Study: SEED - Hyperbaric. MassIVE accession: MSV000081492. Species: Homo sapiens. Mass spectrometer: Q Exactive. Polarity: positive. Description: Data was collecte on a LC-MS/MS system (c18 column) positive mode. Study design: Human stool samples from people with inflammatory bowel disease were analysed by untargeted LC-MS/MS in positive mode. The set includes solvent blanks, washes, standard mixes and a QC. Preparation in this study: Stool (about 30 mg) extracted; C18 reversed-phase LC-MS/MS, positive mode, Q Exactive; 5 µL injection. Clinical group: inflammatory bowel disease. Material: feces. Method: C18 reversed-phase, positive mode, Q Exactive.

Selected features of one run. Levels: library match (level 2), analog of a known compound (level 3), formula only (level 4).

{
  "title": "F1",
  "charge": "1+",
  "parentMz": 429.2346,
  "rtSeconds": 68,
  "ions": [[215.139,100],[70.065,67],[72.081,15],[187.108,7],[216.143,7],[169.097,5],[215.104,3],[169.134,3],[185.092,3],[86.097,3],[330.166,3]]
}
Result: Fragments: 215.139 C10H19N2O3+, 72.081 C4H10N+, 70.065 C4H8N+. Ion C19H33N4O7+, likely [M+H]+ of C19H32N4O7; structure open. (p = 1.00).
Ranked candidates for C19H32N4O7 [M+H]+: CC(C)C(N)C(=O)NC(CC(=O)O)C(=O)N1CCCC1C(=O)NC(C(=O)O)C(C)C (in silico) (0.22); something else (0.78)

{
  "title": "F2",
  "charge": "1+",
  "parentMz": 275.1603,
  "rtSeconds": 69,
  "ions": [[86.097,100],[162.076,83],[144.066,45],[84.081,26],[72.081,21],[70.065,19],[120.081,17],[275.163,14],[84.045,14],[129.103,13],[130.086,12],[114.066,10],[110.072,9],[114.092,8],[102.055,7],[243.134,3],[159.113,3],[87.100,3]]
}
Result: Main product ions: 162.076 C6H12NO4+, 144.066 C6H10NO3+, 86.097 C5H12N+, 84.081 C5H10N+, 72.081 C4H10N+, 70.065 C4H8N+. Level 3: related to the [M+H]+ ion of Leu-Glu, CC(C)CC(N)C(=O)NC(CCC(=O)O)C(=O)O, with +CH2 (+14.0157 Da). 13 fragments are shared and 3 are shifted. That gives C12H22N2O5 ([M+H]+). Treat the relationship as a lead only.

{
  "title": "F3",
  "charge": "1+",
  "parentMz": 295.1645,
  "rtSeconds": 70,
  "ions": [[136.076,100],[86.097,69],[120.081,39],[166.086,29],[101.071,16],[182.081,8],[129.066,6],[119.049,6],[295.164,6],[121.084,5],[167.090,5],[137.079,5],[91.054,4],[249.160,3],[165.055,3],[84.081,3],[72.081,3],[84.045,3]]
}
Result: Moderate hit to H-Tyr-Leu-OH, CC(C)CC(NC(=O)C(N)Cc1ccc(O)cc1)C(=O)O; C15H22N2O4 as [M+H]+. The formula is firmer than the structure.

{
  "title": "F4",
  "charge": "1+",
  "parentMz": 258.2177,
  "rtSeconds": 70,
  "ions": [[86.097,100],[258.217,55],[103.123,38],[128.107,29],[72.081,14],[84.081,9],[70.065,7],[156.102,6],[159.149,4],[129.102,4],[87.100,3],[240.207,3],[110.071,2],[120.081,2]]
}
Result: Ion C13H28N3O2+, likely [M+H]+ of C13H27N3O2; structure open. Likely class: Carboxylic acids and derivatives. (p = 0.97).
Ranked candidates for C13H27N3O2 [M+H]+: CC(=O)NC(CC(C)C)C(=O)NCCCCCN (in silico) (0.10); CCC(C)C(NC(C)=O)C(=O)NCCCCCN (in silico) (0.08); something else (0.82)

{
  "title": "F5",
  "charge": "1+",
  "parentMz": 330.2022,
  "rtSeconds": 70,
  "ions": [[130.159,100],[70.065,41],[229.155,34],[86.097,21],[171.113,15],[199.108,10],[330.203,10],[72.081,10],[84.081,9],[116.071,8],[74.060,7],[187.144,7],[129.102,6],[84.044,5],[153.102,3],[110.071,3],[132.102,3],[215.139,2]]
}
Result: Fragments: 229.155 C11H21N2O3+, 130.159 C8H20N+, 70.065 C4H8N+. Ion C15H28N3O5+, likely [M+H]+ of C15H27N3O5; structure open. (p = 0.95).
Ranked candidates for C15H27N3O5 [M+H]+: Thr-Pro-Ile, CCC(C)C(NC(=O)C1CCCN1C(=O)C(N)C(C)O)C(=O)O (0.30); Thr-Pro-Leu, CC(C)CC(NC(=O)C1CCCN1C(=O)C(N)C(C)O)C(=O)O (0.14); something else (0.56)

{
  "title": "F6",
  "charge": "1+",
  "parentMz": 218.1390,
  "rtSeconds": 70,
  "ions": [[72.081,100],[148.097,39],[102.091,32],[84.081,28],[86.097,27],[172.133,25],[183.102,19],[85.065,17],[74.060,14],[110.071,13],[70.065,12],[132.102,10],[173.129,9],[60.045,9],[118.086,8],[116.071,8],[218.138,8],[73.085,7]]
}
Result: Assigned ions: 148.097 C6H14NO3+, 102.091 C5H12NO+, 72.081 C4H10N+. The ion is C10H20NO4+. Likely class: Carboxylic acids and derivatives. (p = 1.00)

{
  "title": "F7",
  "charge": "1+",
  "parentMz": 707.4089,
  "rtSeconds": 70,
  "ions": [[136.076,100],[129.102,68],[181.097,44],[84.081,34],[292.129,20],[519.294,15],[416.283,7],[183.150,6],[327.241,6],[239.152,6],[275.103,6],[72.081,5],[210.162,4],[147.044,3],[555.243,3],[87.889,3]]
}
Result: Peaks explained: 416.283 C14H38N7O7+, 292.129 C14H18N3O4+, 181.097 C9H13N2O2+, 136.076 C8H10NO+, 129.102 C6H13N2O+, 84.081 C5H10N+. Ion C33H55N8O9+, likely [M+H]+ of C33H54N8O9; structure open. (p = 0.97).
Ranked candidates for C33H54N8O9 [M+H]+: CC(NC(=O)C(NC(=O)C(NC(=O)C(CCCCN)NC(=O)C(CCC(N)=O)NC(=O)C(N)Cc1ccc(O)cc1)C(C)C)C(C)C)C(=O)O (in silico) (0.19); something else (0.81)

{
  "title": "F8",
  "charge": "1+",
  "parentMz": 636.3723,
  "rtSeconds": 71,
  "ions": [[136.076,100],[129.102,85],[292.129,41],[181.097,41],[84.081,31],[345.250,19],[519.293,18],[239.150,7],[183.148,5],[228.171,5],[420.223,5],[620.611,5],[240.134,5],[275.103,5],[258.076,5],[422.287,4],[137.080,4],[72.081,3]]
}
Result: Ion C30H50N7O8+, likely [M+H]+ of C30H49N7O8; structure open. Likely class: Carboxylic acids and derivatives. (p = 1.00).
Ranked candidates for C30H49N7O8 [M+H]+: CC(C)C(NC(=O)C(NC(=O)C(CCCCN)NC(=O)C(CCC(N)=O)NC(=O)C(N)Cc1ccc(O)cc1)C(C)C)C(=O)O (in silico) (0.22); something else (0.78)

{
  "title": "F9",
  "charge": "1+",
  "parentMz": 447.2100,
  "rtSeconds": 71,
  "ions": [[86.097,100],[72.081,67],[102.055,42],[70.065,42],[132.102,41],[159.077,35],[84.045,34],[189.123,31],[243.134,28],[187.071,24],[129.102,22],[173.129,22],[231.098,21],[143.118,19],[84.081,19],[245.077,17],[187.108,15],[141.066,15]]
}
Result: Main product ions: 159.077 C6H11N2O3+, 132.102 C6H14NO2+, 102.055 C4H8NO2+, 86.097 C5H12N+, 72.081 C4H10N+, 70.065 C4H8N+. Ion C18H31N4O9+, likely [M+H]+ of C18H30N4O9; structure open. (p = 0.90)

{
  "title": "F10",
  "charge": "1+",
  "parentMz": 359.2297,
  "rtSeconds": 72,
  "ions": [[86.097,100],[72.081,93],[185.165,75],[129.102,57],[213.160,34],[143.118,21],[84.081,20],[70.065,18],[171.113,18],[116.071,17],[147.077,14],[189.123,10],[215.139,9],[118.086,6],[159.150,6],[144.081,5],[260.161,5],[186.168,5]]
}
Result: Ion C16H31N4O5+, likely [M+H]+ of C16H30N4O5; structure open. (p = 0.96)

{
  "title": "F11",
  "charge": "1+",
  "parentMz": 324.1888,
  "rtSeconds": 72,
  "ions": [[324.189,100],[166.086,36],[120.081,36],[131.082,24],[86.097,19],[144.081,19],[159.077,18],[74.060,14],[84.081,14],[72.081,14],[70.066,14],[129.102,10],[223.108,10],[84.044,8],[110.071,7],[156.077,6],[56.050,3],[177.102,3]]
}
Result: Ion C14H27N3NaO4+, likely [M+Na]+ of C14H27N3O4; structure open. Another ion of the same compound would help confirm this. (p = 0.92)

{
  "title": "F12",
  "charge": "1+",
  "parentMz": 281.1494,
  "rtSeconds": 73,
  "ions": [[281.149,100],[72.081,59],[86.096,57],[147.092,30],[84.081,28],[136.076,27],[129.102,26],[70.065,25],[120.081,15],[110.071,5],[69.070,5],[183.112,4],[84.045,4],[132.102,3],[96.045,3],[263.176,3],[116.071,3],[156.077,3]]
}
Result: Ion C14H21N2O4+, likely [M+H]+ of C14H20N2O4; structure open. (p = 0.90)
